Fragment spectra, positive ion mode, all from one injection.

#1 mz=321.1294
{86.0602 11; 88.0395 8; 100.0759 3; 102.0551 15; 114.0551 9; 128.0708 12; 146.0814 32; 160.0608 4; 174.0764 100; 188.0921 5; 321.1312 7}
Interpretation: C12H21N2O8+; most likely C12H20N2O8 as [M+H]+. No structure assigned. Eluted at 41 s.
Peak formulas, by exact mass: 86.0602 C4H8NO+; 88.0395 C3H6NO2+; 102.0551 C4H8NO2+; 114.0551 C5H8NO2+; 128.0708 C6H10NO2+; 146.0814 C6H12NO3+; 160.0608 C6H10NO4+; 174.0764 C7H12NO4+; 188.0921 C8H14NO4+; 321.1312 C12H21N2O8+ precursor
Candidates for C12H20N2O8 [M+H]+, with the chance of each: COC(=O)CN(CCN(CC(=O)O)CC(=O)OC)CC(=O)O (15%); CC(C(=O)O)N(CCN(CC(=O)O)C(C)C(=O)O)CC(=O)O (7%); O=C(O)CCN(CCN(CCC(=O)O)CC(=O)O)CC(=O)O (4%); none of these (74%)

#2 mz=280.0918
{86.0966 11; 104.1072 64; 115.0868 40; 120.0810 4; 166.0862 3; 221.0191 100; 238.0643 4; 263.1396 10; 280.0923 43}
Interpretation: Glycero-3-phosphocholine, C[N+](C)(C)CCOP(=O)([O-])OCC(O)CO; C8H20NO6P, [M+Na]+. No standard was run. Eluted at 37 s.
Peak formulas, by exact mass: 86.0966 C5H12N+; 104.1072 C5H14NO+ choline; 221.0191 C5H11NaO6P+ (piece *CCOP(=O)([O-])OCC(O)CO); 280.0923 C8H20NNaO6P+ precursor
Candidates for C8H20NO6P [M+Na]+, with the chance of each: Glycero-3-phosphocholine, C[N+](C)(C)CCOP(=O)([O-])OCC(O)CO (95%); none of these (5%)

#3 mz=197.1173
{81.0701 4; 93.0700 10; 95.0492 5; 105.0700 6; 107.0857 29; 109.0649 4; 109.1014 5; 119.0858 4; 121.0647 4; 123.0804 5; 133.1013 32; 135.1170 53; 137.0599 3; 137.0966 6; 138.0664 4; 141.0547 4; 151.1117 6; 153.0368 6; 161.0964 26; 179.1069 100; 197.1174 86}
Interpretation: Neutral formula C11H16O3 ([M+H]+); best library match Loliolide, SMILES CC1(C)CC(O)CC2(C)OC(=O)C=C12. Regioisomers cannot be ruled out by MS2. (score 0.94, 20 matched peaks). Eluted at 29 s.
Peak formulas, by exact mass: 81.0701 C6H9+; 93.0700 C7H9+; 95.0492 C6H7O+; 105.0700 C8H9+ (C3H8O3 lost); 107.0857 C8H11+ (C3H6O3 lost); 109.0649 C7H9O+ (C4H8O2 lost); 109.1014 C8H13+ (C3H4O3 lost); 119.0858 C9H11+ (C2H6O3 lost); 121.0647 C8H9O+ (C3H8O2 lost); 123.0804 C8H11O+ (C3H6O2 lost); 133.1013 C10H13+ (CH2O2 + H2O lost); 135.1170 C10H15+ (CH2O3 lost); 137.0599 C8H9O2+ (C3H8O lost); 137.0966 C9H13O+ (C2H4O2 lost); 151.1117 C10H15O+ (CH2O2 lost); 161.0964 C11H13O+ (2 H2O lost); 179.1069 C11H15O2+ (H2O lost); 197.1174 C11H17O3+ precursor

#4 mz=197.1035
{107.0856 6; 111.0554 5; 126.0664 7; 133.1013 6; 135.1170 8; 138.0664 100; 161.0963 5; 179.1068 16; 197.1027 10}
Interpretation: C8H13N4O2+; most likely C8H12N4O2 as [M+H]+. No structure assigned. Eluted at 57 s.
Peak formulas, by exact mass: 111.0554 C5H7N2O+ (C3H6N2O lost); 126.0664 C5H8N3O+ (C3H5NO lost); 138.0664 C6H8N3O+ (C2H5NO lost); 197.1027 C8H13N4O2+ precursor

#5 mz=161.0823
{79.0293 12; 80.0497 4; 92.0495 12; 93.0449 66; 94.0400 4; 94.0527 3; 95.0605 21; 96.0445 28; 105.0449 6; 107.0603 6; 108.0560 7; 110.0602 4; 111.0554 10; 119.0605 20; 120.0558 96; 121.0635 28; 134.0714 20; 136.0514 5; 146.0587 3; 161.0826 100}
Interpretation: Composition C8H9N4+; not identified further. Eluted at 29 s.
Peak formulas, by exact mass: 79.0293 C4H3N2+ (C4H6N2 lost); 80.0497 C5H6N+ (C3H3N3 lost); 92.0495 C6H6N+ (C2H3N3 lost); 93.0449 C5H5N2+ (C3H4N2 lost); 94.0400 C4H4N3+ (C4H5N lost); 95.0605 C5H7N2+ (C3H2N2 lost); 105.0449 C6H5N2+ (C2H4N2 lost); 107.0603 C6H7N2+ (C2H2N2 lost); 108.0560 C5H6N3+ (C3H3N lost); 119.0605 C7H7N2+ (CH2N2 lost); 120.0558 C6H6N3+ (C2H3N lost); 121.0635 C6H7N3+•; 134.0714 C7H8N3+ (HCN lost); 161.0826 C8H9N4+ precursor

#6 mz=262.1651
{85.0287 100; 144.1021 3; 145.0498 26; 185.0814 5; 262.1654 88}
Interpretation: CAR 5:0;O, C12H23NO5, [M+H]+; acylcarnitine by its class-specific fragments. Eluted at 65 s.
Peak formulas, by exact mass: 85.0287 C4H5O2+; 145.0498 C6H9O4+; 185.0814 C9H13O4+ (C3H11NO lost); 262.1654 C12H24NO5+ precursor

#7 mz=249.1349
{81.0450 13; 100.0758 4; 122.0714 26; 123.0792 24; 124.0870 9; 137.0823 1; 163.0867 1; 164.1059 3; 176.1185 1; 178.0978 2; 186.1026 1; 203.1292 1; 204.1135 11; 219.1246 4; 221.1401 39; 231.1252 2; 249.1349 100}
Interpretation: C12H17N4O2+; most likely C12H16N4O2 as [M+H]+. No structure assigned. Eluted at 38 s.
Peak formulas, by exact mass: 81.0450 C4H5N2+; 100.0758 C5H10NO+; 122.0714 C6H8N3+; 123.0792 C6H9N3+•; 124.0870 C6H10N3+; 178.0978 C9H12N3O+ (C3H5NO lost); 204.1135 C11H14N3O+ (CH3NO lost); 219.1246 C11H15N4O+ (CH2O lost); 231.1252 C12H15N4O+ (H2O lost); 249.1349 C12H17N4O2+ precursor
Candidates for C12H16N4O2 [M+H]+, with the chance of each: CC(=CC=CO)N(C=O)Cc1cnc(C)nc1N (in silico) (13%); none of these (87%)

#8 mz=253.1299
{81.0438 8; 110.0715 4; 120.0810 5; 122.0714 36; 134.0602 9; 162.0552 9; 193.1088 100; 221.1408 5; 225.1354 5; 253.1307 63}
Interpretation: Composition C11H17N4O3+; not identified further. Eluted at 64 s.
Peak formulas, by exact mass: 120.0810 C8H10N+; 122.0714 C6H8N3+; 134.0602 C8H8NO+; 162.0552 C9H8NO2+ (C2H9N3O lost); 193.1088 C9H13N4O+ (C2H4O2 lost); 225.1354 C10H17N4O2+ (CO lost); 253.1307 C11H17N4O3+ precursor
Candidates for C11H16N4O3 [M+H]+, with the chance of each: CC(=O)OCCC(=O)NCc1cnc(C)nc1N (in silico) (13%); none of these (87%)

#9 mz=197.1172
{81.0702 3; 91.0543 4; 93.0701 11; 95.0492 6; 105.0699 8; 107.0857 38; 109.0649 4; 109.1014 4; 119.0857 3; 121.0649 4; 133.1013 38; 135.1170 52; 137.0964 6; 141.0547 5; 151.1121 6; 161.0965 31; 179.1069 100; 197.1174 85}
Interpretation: Loliolide, C11H16O3, [M+H]+, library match (level 2). SMILES CC1(C)CC(O)CC2(C)OC(=O)C=C12 Isomers are not excluded. Eluted at 8 s.
Peak formulas, by exact mass: 81.0702 C6H9+; 91.0543 C7H7+; 93.0701 C7H9+; 95.0492 C6H7O+; 105.0699 C8H9+ (C3H8O3 lost); 107.0857 C8H11+ (C3H6O3 lost); 109.0649 C7H9O+ (C4H8O2 lost); 109.1014 C8H13+ (C3H4O3 lost); 119.0857 C9H11+ (C2H6O3 lost); 121.0649 C8H9O+ (C3H8O2 lost); 133.1013 C10H13+ (CH2O2 + H2O lost); 135.1170 C10H15+ (CH2O3 lost); 137.0964 C9H13O+ (C2H4O2 lost); 151.1121 C10H15O+ (CH2O2 lost); 161.0965 C11H13O+ (2 H2O lost); 179.1069 C11H15O2+ (H2O lost); 197.1174 C11H17O3+ precursor

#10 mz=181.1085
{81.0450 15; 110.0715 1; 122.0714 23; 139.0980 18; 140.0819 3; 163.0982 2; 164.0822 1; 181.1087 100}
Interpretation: Composition C8H13N4O+; not identified further. Eluted at 50 s.
Peak formulas, by exact mass: 81.0450 C4H5N2+; 110.0715 C5H8N3+ (C3H5NO lost); 122.0714 C6H8N3+ (C2H5NO lost); 139.0980 C6H11N4+ (C2H2O lost); 140.0819 C6H10N3O+ (C2H3N lost); 163.0982 C8H11N4+ (H2O lost); 164.0822 C8H10N3O+ (NH3 lost); 181.1087 C8H13N4O+ precursor

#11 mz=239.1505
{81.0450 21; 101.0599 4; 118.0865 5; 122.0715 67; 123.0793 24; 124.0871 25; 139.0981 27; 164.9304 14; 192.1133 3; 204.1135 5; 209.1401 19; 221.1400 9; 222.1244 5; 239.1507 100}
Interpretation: Composition C11H19N4O2+; not identified further. Eluted at 36 s.
Peak formulas, by exact mass: 81.0450 C4H5N2+; 101.0599 C5H9O2+; 118.0865 C5H12NO2+; 122.0715 C6H8N3+; 123.0793 C6H9N3+•; 124.0871 C6H10N3+; 139.0981 C6H11N4+; 192.1133 C10H14N3O+ (CH5NO lost); 204.1135 C11H14N3O+ (H2O + NH3 lost); 209.1401 C10H17N4O+ (CH2O lost); 222.1244 C11H16N3O2+ (NH3 lost); 239.1507 C11H19N4O2+ precursor

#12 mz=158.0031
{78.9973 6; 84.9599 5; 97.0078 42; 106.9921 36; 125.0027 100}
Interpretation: Unknown. Eluted at 49 s.

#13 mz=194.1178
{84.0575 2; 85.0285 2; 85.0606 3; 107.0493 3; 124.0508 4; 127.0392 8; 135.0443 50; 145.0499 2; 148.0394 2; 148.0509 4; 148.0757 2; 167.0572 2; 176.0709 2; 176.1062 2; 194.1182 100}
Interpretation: Composition C11H16NO2+; not identified further. Eluted at 62 s.
Peak formulas, by exact mass: 85.0285 C4H5O2+; 107.0493 C7H7O+ (C4H9NO lost); 135.0443 C8H7O2+ (C3H9N lost); 176.1062 C11H14NO+ (H2O lost); 194.1182 C11H16NO2+ precursor

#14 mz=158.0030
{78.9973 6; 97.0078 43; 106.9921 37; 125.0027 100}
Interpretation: Unassigned. Eluted at 33 s.

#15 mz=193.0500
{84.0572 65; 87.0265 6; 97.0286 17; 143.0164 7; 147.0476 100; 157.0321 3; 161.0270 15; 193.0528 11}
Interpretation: Not annotated. Eluted at 58 s.

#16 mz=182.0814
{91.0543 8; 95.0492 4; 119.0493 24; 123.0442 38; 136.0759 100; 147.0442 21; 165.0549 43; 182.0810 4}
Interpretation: Putatively Tyrosine (C9H11NO3, [M+H]+): NC(Cc1ccc(O)cc1)C(=O)O. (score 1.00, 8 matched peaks). Eluted at 53 s.
Peak formulas, by exact mass: 91.0543 C7H7+ (C2H5NO3 lost); 95.0492 C6H7O+ (C3H5NO2 lost); 119.0493 C8H7O+ (CH5NO2 lost); 123.0442 C7H7O2+ (C2H5NO lost); 136.0759 C8H10NO+ (CH2O2 lost); 147.0442 C9H7O2+ (H2O + NH3 lost); 165.0549 C9H9O3+ (NH3 lost); 182.0810 C9H12NO3+ precursor

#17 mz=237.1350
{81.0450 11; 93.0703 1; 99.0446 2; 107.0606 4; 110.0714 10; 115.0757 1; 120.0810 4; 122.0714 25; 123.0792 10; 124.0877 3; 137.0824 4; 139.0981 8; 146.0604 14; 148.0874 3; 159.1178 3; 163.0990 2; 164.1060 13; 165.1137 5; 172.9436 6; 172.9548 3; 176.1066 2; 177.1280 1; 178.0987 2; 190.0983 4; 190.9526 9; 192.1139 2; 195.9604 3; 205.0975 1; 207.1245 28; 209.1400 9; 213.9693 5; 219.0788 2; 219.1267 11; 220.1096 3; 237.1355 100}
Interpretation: Tentative composition C11H17N4O2+. Eluted at 42 s.
Peak formulas, by exact mass: 81.0450 C4H5N2+; 99.0446 C5H7O2+; 107.0606 C6H7N2+; 110.0714 C5H8N3+; 120.0810 C8H10N+; 122.0714 C6H8N3+; 123.0792 C6H9N3+•; 124.0877 C6H10N3+; 137.0824 C6H9N4+; 139.0981 C6H11N4+ (C5H6O2 lost); 146.0604 C9H8NO+ (C2H9N3O lost); 148.0874 C8H10N3+ (C3H7NO2 lost); 163.0990 C8H11N4+ (C3H6O2 lost); 164.1060 C8H12N4+•; 165.1137 C8H13N4+ (C3H4O2 lost); 190.0983 C10H12N3O+ (CH5NO lost); 192.1139 C10H14N3O+ (CH3NO lost); 207.1245 C10H15N4O+ (CH2O lost); 209.1400 C10H17N4O+ (CO lost); 237.1355 C11H17N4O2+ precursor

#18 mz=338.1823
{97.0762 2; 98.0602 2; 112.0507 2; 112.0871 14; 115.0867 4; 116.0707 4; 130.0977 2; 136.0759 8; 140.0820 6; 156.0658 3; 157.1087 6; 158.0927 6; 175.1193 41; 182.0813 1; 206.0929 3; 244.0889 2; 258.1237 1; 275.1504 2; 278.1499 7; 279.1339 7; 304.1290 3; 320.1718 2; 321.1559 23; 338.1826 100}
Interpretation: C15H24N5O4+; most likely C15H23N5O4 as [M+H]+. No structure assigned. Class: Carboxylic acids and derivatives. Eluted at 52 s.
Peak formulas, by exact mass: 97.0762 C5H9N2+; 112.0871 C5H10N3+; 115.0867 C5H11N2O+; 116.0707 C5H10NO2+; 130.0977 C5H12N3O+; 136.0759 C8H10NO+; 140.0820 C6H10N3O+; 156.0658 C7H10NO3+; 157.1087 C6H13N4O+; 158.0927 C6H12N3O2+; 175.1193 C6H15N4O2+; 206.0929 C10H12N3O2+; 275.1504 C14H19N4O2+ (CH5NO2 lost); 278.1499 C14H20N3O3+ (CH4N2O lost); 279.1339 C14H19N2O4+ (CH5N3 lost); 321.1559 C15H21N4O4+ (NH3 lost); 338.1826 C15H24N5O4+ precursor
Candidates for C15H23N5O4 [M+H]+, with the chance of each: Arginyltyrosine, N=C(N)NCCCC(N)C(=O)NC(Cc1ccc(O)cc1)C(=O)O (44%); Kyotorphin, N=C(N)NCCCC(NC(=O)C(N)Cc1ccc(O)cc1)C(=O)O (25%); none of these (31%)

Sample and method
Sample origin: Pseudo-nitzschia galaxiae
Instrument: Q-Exactive
Study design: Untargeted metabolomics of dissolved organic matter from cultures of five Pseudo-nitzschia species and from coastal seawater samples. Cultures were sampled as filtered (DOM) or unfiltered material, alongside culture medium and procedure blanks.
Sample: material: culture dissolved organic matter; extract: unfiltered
Project: Pseudonitzschia Metabolomes
Accession: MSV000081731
